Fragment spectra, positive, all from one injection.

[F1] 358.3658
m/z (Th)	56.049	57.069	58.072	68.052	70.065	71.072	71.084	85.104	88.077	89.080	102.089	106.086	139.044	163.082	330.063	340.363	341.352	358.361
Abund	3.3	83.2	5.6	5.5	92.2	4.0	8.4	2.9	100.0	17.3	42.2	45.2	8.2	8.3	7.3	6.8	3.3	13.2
Composition C22H48NO2+; not identified further. RT = 2.9 min.
Peaks: 57.069 C4H9+; 71.084 C5H11+

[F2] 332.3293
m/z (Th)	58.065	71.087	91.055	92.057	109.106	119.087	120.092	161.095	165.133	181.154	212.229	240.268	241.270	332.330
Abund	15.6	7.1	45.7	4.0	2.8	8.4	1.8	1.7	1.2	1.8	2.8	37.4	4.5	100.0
[M]+ of C23H42N: Benzyl-dimethyl-tetradecylammonium, CCCCCCCCCCCCCC[N+](C)(C)Cc1ccccc1, or an isomer much like it. Likely class: Benzene and substituted derivatives. RT = 2.9 min.
Peaks: 58.065 C3H8N+; 91.055 C7H7+; 119.087 C9H11+; 240.268 C16H34N+; 332.330 C23H42N+ precursor
Candidates for C23H42N [M]+, with the chance of each: 95% Benzyl-dimethyl-tetradecylammonium, CCCCCCCCCCCCCC[N+](C)(C)Cc1ccccc1; 5% not listed

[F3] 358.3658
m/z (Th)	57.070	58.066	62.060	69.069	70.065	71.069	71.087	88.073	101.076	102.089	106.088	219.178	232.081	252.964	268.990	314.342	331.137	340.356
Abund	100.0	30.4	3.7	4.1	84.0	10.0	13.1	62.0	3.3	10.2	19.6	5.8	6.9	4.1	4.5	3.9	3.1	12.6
Composition C22H48NO2+; not identified further. RT = 2.9 min.
Peaks: 57.070 C4H9+; 69.069 C5H9+; 340.356 C22H46NO+

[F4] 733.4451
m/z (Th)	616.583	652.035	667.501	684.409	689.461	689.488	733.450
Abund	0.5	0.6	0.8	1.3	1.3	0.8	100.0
No confident match or formula. RT = 3.1 min

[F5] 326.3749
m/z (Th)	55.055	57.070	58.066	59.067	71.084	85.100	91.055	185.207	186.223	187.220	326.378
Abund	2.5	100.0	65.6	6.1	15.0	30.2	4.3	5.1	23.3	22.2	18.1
[M]+ of C22H48N: Didecyl-dimethylammonium, CCCCCCCCCC[N+](C)(C)CCCCCCCCCC, or an isomer much like it. Likely class: Organonitrogen compounds. RT = 3.2 min.
Peaks: 57.070 C4H9+; 58.066 C3H8N+; 71.084 C5H11+; 85.100 C6H13+; 186.223 C12H28N+; 326.378 C22H48N+ precursor
Candidates for C22H48N [M]+, with the chance of each: 94% Didecyl-dimethylammonium, CCCCCCCCCC[N+](C)(C)CCCCCCCCCC; 6% not listed

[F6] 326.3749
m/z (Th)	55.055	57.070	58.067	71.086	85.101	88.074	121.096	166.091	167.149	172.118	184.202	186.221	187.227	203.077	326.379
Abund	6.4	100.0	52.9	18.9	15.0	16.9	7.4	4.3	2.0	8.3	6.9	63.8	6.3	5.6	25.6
[M]+ of C22H48N: Didecyl-dimethylammonium, CCCCCCCCCC[N+](C)(C)CCCCCCCCCC, or an isomer much like it. Likely class: Organonitrogen compounds. RT = 3.2 min.
Peaks: 55.055 C4H7+; 57.070 C4H9+; 58.067 C3H8N+; 71.086 C5H11+; 85.101 C6H13+; 186.221 C12H28N+; 326.379 C22H48N+ precursor
Candidates for C22H48N [M]+, with the chance of each: 95% Didecyl-dimethylammonium, CCCCCCCCCC[N+](C)(C)CCCCCCCCCC; 5% not listed

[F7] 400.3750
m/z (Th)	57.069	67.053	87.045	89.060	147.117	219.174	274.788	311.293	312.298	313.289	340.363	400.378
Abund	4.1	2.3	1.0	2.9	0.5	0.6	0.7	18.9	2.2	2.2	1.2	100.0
Composition C24H50NO3+; not identified further. RT = 3.2 min.
Peaks: 57.069 C4H9+; 67.053 C5H7+; 87.045 C4H7O2+; 311.293 C20H39O2+; 400.378 C24H50NO3+ precursor
Candidates for C24H50NO3 [M]+, with the chance of each: 42% 2-hydroxyethyl-dimethyl-(2-octadecanoyloxyethyl)azanium, CCCCCCCCCCCCCCCCCC(=O)OCC[N+](C)(C)CCO; 58% not listed

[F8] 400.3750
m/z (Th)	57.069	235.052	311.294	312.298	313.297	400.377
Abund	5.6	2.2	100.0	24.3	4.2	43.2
Composition C24H50NO3+; not identified further. RT = 3.2 min.
Peaks: 57.069 C4H9+; 311.294 C20H39O2+; 400.377 C24H50NO3+ precursor
Candidates for C24H50NO3 [M]+, with the chance of each: 42% 2-hydroxyethyl-dimethyl-(2-octadecanoyloxyethyl)azanium, CCCCCCCCCCCCCCCCCC(=O)OCC[N+](C)(C)CCO; 58% not listed

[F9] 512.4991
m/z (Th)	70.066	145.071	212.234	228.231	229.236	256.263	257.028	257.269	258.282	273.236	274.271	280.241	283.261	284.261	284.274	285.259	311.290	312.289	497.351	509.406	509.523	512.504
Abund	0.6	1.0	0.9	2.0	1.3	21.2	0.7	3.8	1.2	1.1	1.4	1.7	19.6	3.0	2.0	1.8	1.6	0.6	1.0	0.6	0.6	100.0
Composition C32H66NO3+; not identified further. Likely class: Fatty Acyls. RT = 3.3 min.
Peaks: 228.231 C14H30NO+; 256.263 C16H34NO+; 274.271 C16H36NO2+; 283.261 C18H35O2+; 311.290 C20H39O2+; 512.504 C32H66NO3+ precursor

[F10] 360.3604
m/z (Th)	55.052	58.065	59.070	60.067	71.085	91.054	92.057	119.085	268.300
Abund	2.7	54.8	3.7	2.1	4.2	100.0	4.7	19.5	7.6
Ion C25H46N+, likely [M]+ of C25H46N; structure open. Likely class: Benzene and substituted derivatives. RT = 3.3 min.
Peaks: 58.065 C3H8N+; 71.085 C5H11+; 91.054 C7H7+; 119.085 C9H11+; 268.300 C18H38N+
Candidates for C25H46N [M]+, with the chance of each: 49% (4-ethylphenyl)methyl-dimethyl-tetradecylazanium, CCCCCCCCCCCCCC[N+](C)(C)Cc1ccc(CC)cc1; 13% Cetalkonium, CCCCCCCCCCCCCCCC[N+](C)(C)Cc1ccccc1; 38% not listed

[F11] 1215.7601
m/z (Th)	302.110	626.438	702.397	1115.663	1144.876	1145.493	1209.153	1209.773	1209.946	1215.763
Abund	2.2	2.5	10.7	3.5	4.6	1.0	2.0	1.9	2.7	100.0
No confident match or formula. RT = 3.3 min

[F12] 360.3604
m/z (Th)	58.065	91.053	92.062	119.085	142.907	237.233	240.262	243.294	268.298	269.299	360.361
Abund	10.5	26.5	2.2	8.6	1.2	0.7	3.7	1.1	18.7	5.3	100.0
Ion C25H46N+, likely [M]+ of C25H46N; structure open. Likely class: Benzene and substituted derivatives. RT = 3.3 min.
Peaks: 58.065 C3H8N+; 91.053 C7H7+; 119.085 C9H11+; 268.298 C18H38N+; 360.361 C25H46N+ precursor
Candidates for C25H46N [M]+, with the chance of each: 49% (4-ethylphenyl)methyl-dimethyl-tetradecylazanium, CCCCCCCCCCCCCC[N+](C)(C)Cc1ccc(CC)cc1; 13% Cetalkonium, CCCCCCCCCCCCCCCC[N+](C)(C)Cc1ccccc1; 38% not listed

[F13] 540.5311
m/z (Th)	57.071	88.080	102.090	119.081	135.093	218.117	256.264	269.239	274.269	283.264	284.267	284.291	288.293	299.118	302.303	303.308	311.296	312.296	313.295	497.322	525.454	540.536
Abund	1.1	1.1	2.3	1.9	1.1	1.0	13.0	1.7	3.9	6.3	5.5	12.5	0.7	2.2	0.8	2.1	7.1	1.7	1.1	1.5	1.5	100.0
Composition C34H70NO3+; not identified further. RT = 3.4 min.
Peaks: 102.090 C5H12NO+; 256.264 C16H34NO+; 283.264 C18H35O2+; 284.291 C18H38NO+; 302.303 C18H40NO2+; 311.296 C20H39O2+; 540.536 C34H70NO3+ precursor

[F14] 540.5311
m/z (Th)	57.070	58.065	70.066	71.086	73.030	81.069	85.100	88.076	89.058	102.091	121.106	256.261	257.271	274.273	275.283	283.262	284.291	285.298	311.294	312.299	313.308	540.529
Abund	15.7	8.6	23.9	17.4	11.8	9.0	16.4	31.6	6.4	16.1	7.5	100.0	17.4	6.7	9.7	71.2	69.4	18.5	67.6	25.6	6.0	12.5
Composition C34H70NO3+; not identified further. RT = 3.4 min.
Peaks: 57.070 C4H9+; 58.065 C3H8N+; 70.066 C4H8N+; 71.086 C5H11+; 81.069 C6H9+; 85.100 C6H13+; 88.076 C4H10NO+; 102.091 C5H12NO+; 256.261 C16H34NO+; 274.273 C16H36NO2+; 283.262 C18H35O2+; 311.294 C20H39O2+; 313.308 C20H41O2+; 540.529 C34H70NO3+ precursor

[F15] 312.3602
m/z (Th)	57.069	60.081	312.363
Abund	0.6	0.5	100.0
Composition C21H46N+; not identified further. Likely class: Organonitrogen compounds. RT = 3.5 min.
Peaks: 57.069 C4H9+; 60.081 C3H10N+; 312.363 C21H46N+ precursor
Candidates for C21H46N [M]+, with the chance of each: 22% trimethyl(octadecyl)azanium, CCCCCCCCCCCCCCCCCC[N+](C)(C)C; 78% not listed

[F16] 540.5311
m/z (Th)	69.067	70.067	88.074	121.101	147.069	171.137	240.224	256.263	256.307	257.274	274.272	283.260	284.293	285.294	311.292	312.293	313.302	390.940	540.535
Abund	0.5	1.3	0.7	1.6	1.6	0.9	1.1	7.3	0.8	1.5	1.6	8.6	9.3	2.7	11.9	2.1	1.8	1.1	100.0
Composition C34H70NO3+; not identified further. RT = 3.5 min.
Peaks: 88.074 C4H10NO+; 121.101 C9H13+; 171.137 C10H19O2+; 256.263 C16H34NO+; 274.272 C16H36NO2+; 283.260 C18H35O2+; 284.293 C18H38NO+; 311.292 C20H39O2+; 540.535 C34H70NO3+ precursor

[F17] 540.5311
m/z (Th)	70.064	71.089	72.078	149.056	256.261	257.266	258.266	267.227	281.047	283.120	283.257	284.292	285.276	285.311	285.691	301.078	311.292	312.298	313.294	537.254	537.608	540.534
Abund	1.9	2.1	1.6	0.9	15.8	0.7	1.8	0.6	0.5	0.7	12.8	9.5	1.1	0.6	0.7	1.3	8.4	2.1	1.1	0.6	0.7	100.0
Composition C34H70NO3+; not identified further. RT = 3.5 min.
Peaks: 70.064 C4H8N+; 256.261 C16H34NO+; 284.292 C18H38NO+; 285.276 C18H37O2+; 311.292 C20H39O2+; 540.534 C34H70NO3+ precursor

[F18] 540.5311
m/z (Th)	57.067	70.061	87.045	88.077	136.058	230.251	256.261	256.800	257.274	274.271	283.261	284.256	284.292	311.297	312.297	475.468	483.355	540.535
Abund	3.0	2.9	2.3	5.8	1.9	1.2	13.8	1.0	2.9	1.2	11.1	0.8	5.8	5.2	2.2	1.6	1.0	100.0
Composition C34H70NO3+; not identified further. RT = 3.5 min.
Peaks: 87.045 C4H7O2+; 88.077 C4H10NO+; 256.261 C16H34NO+; 274.271 C16H36NO2+; 283.261 C18H35O2+; 284.256 C17H34NO2+; 284.292 C18H38NO+; 311.297 C20H39O2+; 540.535 C34H70NO3+ precursor

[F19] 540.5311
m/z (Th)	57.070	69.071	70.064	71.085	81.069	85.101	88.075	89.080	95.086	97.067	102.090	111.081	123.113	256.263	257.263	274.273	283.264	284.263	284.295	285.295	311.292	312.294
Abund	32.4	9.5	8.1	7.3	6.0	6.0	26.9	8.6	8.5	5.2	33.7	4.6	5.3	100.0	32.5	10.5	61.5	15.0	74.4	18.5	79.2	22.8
Composition C34H70NO3+; not identified further. RT = 3.5 min.
Peaks: 57.070 C4H9+; 69.071 C5H9+; 70.064 C4H8N+; 71.085 C5H11+; 81.069 C6H9+; 85.101 C6H13+; 88.075 C4H10NO+; 95.086 C7H11+; 102.090 C5H12NO+; 111.081 C7H11O+; 256.263 C16H34NO+; 274.273 C16H36NO2+; 283.264 C18H35O2+; 284.295 C18H38NO+; 311.292 C20H39O2+

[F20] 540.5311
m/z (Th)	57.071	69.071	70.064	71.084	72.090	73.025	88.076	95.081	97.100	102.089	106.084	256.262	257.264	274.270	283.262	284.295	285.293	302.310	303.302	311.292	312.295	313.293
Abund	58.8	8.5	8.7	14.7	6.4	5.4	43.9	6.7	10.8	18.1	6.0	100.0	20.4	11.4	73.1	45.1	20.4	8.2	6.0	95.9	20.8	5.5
Composition C34H70NO3+; not identified further. Likely class: Fatty Acyls. RT = 3.6 min.
Peaks: 57.071 C4H9+; 70.064 C4H8N+; 71.084 C5H11+; 88.076 C4H10NO+; 97.100 C7H13+; 256.262 C16H34NO+; 283.262 C18H35O2+; 284.295 C18H38NO+; 311.292 C20H39O2+

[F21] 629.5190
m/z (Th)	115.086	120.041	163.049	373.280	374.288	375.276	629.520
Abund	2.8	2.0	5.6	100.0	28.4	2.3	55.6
No confident match or formula. RT = 3.7 min

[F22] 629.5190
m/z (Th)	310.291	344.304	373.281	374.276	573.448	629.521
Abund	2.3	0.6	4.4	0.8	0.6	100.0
Not annotated. RT = 3.7 min

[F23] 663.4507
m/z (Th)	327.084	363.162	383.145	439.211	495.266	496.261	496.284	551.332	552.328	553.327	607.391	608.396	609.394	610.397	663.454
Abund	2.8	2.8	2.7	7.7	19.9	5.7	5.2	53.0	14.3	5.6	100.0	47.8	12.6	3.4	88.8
Level 3: C42H63O4P | [M+H]+ | Tris(2,4-di-tert-butylphenyl)phosphate or isomer | CC(C)(C)c1ccc(OP(=O)(Oc2ccc(C(C)(C)C)cc2C(C)(C)C)Oc2ccc(C(C)(C)C)cc2C(C)(C)C)c(C(C)(C)C)c1. Compound class: Organic phosphoric acids and derivatives. RT = 3.7 min.
Peaks: 495.266 C30H40O4P+; 551.332 C34H48O4P+; 607.391 C38H56O4P+; 663.454 C42H64O4P+ precursor

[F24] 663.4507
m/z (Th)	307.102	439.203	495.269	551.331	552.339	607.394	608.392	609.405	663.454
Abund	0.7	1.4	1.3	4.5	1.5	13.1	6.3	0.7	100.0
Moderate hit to Tris(2,4-di-tert-butylphenyl)phosphate, CC(C)(C)c1ccc(OP(=O)(Oc2ccc(C(C)(C)C)cc2C(C)(C)C)Oc2ccc(C(C)(C)C)cc2C(C)(C)C)c(C(C)(C)C)c1; C42H63O4P as [M+H]+. The formula is firmer than the structure. (Organic phosphoric acids and derivatives). RT = 3.8 min.
Peaks: 439.203 C26H32O4P+; 495.269 C30H40O4P+; 551.331 C34H48O4P+; 607.394 C38H56O4P+; 663.454 C42H64O4P+ precursor

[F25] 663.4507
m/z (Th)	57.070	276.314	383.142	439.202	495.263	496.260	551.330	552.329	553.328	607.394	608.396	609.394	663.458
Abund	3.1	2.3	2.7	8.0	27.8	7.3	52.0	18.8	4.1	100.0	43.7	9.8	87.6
C42H63O4P, [M+H]+: Tris(2,4-di-tert-butylphenyl)phosphate or an isomer (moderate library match). CC(C)(C)c1ccc(OP(=O)(Oc2ccc(C(C)(C)C)cc2C(C)(C)C)Oc2ccc(C(C)(C)C)cc2C(C)(C)C)c(C(C)(C)C)c1. Compound class: Organic acids and derivatives / Organic phosphoric acids and derivatives. RT = 3.8 min.
Peaks: 383.142 C22H24O4P+; 439.202 C26H32O4P+; 495.263 C30H40O4P+; 551.330 C34H48O4P+; 607.394 C38H56O4P+; 663.458 C42H64O4P+ precursor

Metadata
Organism or sample type: Antarctic bacteria
MS platform: Agilent QTOF
Sample: medium: CGA; treatment: sodium nitroprusside (SNP)
Title: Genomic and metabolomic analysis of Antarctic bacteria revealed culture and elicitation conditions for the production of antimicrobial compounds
